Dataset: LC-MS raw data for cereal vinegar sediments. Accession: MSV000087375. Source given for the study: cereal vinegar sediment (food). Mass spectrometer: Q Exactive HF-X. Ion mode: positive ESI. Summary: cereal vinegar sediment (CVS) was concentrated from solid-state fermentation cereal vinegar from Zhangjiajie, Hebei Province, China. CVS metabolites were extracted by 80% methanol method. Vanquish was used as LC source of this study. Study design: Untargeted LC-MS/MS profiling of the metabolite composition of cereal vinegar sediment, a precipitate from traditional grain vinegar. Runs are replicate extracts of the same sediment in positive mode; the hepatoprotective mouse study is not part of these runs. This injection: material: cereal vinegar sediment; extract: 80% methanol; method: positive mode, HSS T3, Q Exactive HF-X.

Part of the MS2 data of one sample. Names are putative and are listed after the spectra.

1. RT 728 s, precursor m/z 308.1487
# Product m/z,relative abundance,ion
55.0550,34,
69.0708,42,C5H9+
81.0706,62,C6H9+
98.0604,33,
107.0861,34,
121.0288,41,C7H5O2+
121.0654,42,C8H9O+
123.0803,35,
135.0806,61,C9H11O+
149.0604,84,C9H9O2+
163.0760,999,C10H11O2+
164.0788,47,
234.1497,37,
245.0475,101,
262.1476,172,
267.0686,108,
268.0674,40,
281.0831,44,
2. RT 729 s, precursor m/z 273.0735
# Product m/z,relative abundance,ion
95.0862,94,C7H11+
109.0285,60,C6H5O2+
131.0861,67,C10H11+
133.1018,71,C10H13+
145.1018,66,C11H13+
147.1177,70,
149.1332,63,
155.9750,64,
161.0970,58,C11H13O+
191.0354,58,C10H7O4+ loss of C3H7NaO
191.0709,999,C11H11O3+ loss of C2H3NaO2
208.9559,119,
213.0536,125,C11H10NaO3+ loss of C2H4O2
223.0809,195,
227.1236,58,
228.1406,59,
245.1901,61,
273.0722,397,C13H14NaO5+ precursor
3. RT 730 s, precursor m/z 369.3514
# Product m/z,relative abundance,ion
57.0708,116,C4H9+
81.0707,200,C6H9+
83.0864,149,C6H11+
95.0863,303,C7H11+
97.1020,130,C7H13+
109.1019,340,C8H13+
121.1019,143,C9H13+
123.1175,136,C9H15+
135.1174,330,C10H15+
147.1174,557,C11H15+
149.1330,198,C11H17+
161.1331,474,C12H17+
175.1489,201,C13H19+
189.1646,113,C14H21+
215.1804,161,C16H23+
243.2117,146,C18H27+
259.2430,141,C19H31+
369.3525,999,C27H45+ precursor
4. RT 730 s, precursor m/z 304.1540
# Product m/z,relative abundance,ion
67.0550,69,C5H7+
69.0709,68,C5H9+
74.0609,383,C3H8NO+
81.0345,70,C5H5O+
81.0707,126,C6H9+
95.0134,68,C5H3O2+
95.0502,71,C6H7O+
95.0861,134,C7H11+
105.0706,999,C8H9+
135.1172,70,C10H15+
154.0870,165,C8H12NO2+
233.0689,135,C12H11NO4+•
258.1212,83,
258.1501,564,C16H20NO2+ loss of CH2O2
276.1775,110,
286.1103,80,
286.1445,63,C17H20NO3+ loss of H2O
286.2732,138,
5. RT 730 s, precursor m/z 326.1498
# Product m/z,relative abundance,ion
52.9186,52,
81.0345,83,C5H5O+
86.0970,67,C5H12N+
94.9743,56,
167.0610,53,C11H7N2+
174.1413,49,
181.1055,61,
185.0717,159,C11H9N2O+
195.0562,120,C12H7N2O+
209.1730,109,
213.0667,999,C12H9N2O2+
228.9798,69,
280.1093,77,C16H14N3O2+ loss of C2H6O
280.1451,629,C17H18N3O+ loss of CH2O2
281.0819,123,
298.1062,51,
306.1299,62,
309.0753,131,
6. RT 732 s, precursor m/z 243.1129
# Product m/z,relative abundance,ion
57.0706,29,
62.0608,54,C2H8NO+
71.0860,27,
114.9569,78,
130.0085,158,
148.0191,79,
160.9499,87,
160.9878,74,
178.9605,237,
178.9980,85,
188.1074,39,
198.0920,999,C13H12NO+ loss of CH3NO
201.9766,34,
215.0711,77,
215.1188,106,C13H15N2O+ loss of CO
216.1026,289,C13H14NO2+ loss of HCN
226.0871,576,C14H12NO2+ loss of NH3
243.1130,856,C14H15N2O2+ precursor
7. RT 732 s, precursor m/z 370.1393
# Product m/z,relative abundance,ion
57.0707,221,C4H9+
69.0707,205,C5H9+
81.0707,448,C6H9+
83.0863,303,C6H11+
95.0863,638,C7H11+
97.1020,237,C7H13+
109.1018,639,C8H13+
121.1017,240,C9H13+
123.1174,301,C9H15+
133.1018,204,C10H13+
135.1174,673,C10H15+
147.1173,999,C11H15+
149.1329,326,
161.1330,795,
175.1489,350,
215.1804,272,
257.0561,433,C13H9N2O4+
324.1344,276,
8. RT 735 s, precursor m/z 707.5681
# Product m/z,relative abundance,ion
155.1822,42,
184.0740,319,C5H15NO4P+
185.0790,57,
340.3206,111,
389.9536,43,
566.5521,999,C36H72NO3+
9. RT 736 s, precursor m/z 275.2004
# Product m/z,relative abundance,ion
69.0706,87,C5H9+
81.0704,85,C6H9+
91.0549,81,C7H7+
95.0860,130,C7H11+
105.0710,166,C8H9+
119.0861,159,C9H11+
121.1021,87,C9H13+
133.1017,239,C10H13+
145.1013,101,C11H13+
147.1172,184,C11H15+
149.0967,90,C10H13O+
159.1171,104,C12H15+
162.0915,105,
176.1072,115,
239.1798,98,C18H23+ loss of 2 H2O
247.1421,97,
257.1905,130,C18H25O+ loss of H2O
275.2015,999,C18H27O2+ precursor
10. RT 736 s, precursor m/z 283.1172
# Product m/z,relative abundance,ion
57.0707,87,C4H9+
69.0344,60,C4H5O+
69.0707,65,C5H9+
71.0863,57,C5H11+
81.0341,64,C5H5O+
83.0501,46,C5H7O+
83.0862,69,C6H11+
86.0970,46,
89.0603,93,C4H9O2+
95.0862,65,C7H11+
97.1016,58,C7H13+
109.1016,55,C8H13+
119.0498,999,C8H7O+
137.0604,98,C8H9O2+
195.1147,54,
231.9008,55,
238.0986,128,
239.0906,41,
11. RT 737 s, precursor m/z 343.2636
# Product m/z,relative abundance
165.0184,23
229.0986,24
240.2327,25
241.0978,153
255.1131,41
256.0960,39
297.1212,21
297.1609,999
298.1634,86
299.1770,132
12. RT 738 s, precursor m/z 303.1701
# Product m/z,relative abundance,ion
136.1000,274,C8H12N2+•
137.1079,999,C8H13N2+
138.1115,26,
179.1188,84,C10H15N2O+
180.1260,25,
189.1038,27,
242.1421,29,
243.1507,26,
260.1527,45,
275.1770,45,C16H23N2O2+ loss of CO
285.1604,248,C17H21N2O2+ loss of H2O
286.1640,20,
303.1713,635,C17H23N2O3+ precursor

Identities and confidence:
1 (308.1487): Composition C16H22NO5+; not identified further.
2 (273.0735): Ion C13H14NaO5+, likely [M+Na]+ of C13H14O5; structure open. Estimated probability 0.94.
3 (369.3514): Composition C27H45+; not identified further. Likely class: Steroids and steroid derivatives. Estimated probability 1.00.
4 (304.1540): Composition C17H22NO4+; not identified further. Estimated probability 0.99.
5 (326.1498): Ion C18H20N3O3+, likely [M+H]+ of C18H19N3O3; structure open.
Ranked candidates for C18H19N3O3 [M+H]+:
  CC(C)CC(NC(=O)c1cc2c(cn1)[nH]c1ccccc12)C(=O)O 21%
  CCC(C)C(NC(=O)c1cc2c(cn1)[nH]c1ccccc12)C(=O)O 18%
  something else 61%
6 (243.1129): Composition C14H15N2O2+; not identified further.
7 (370.1393): Ion C19H20N3O5+; neutral C19H19N3O5, RDBE 12; structure open.
8 (707.5681): Composition C38H80N2O7P+; not identified further. Estimated probability 0.92.
9 (275.2004): Composition C18H27O2+; not identified further. Estimated probability 1.00.
10 (283.1172): Ion C14H19O6+, likely [M+H]+ of C14H18O6; structure open. Likely class: Benzene and substituted derivatives. Estimated probability 0.98.
11 (343.2636): No annotation.
12 (303.1701): Composition C17H23N2O3+; not identified further. Estimated probability 0.99.
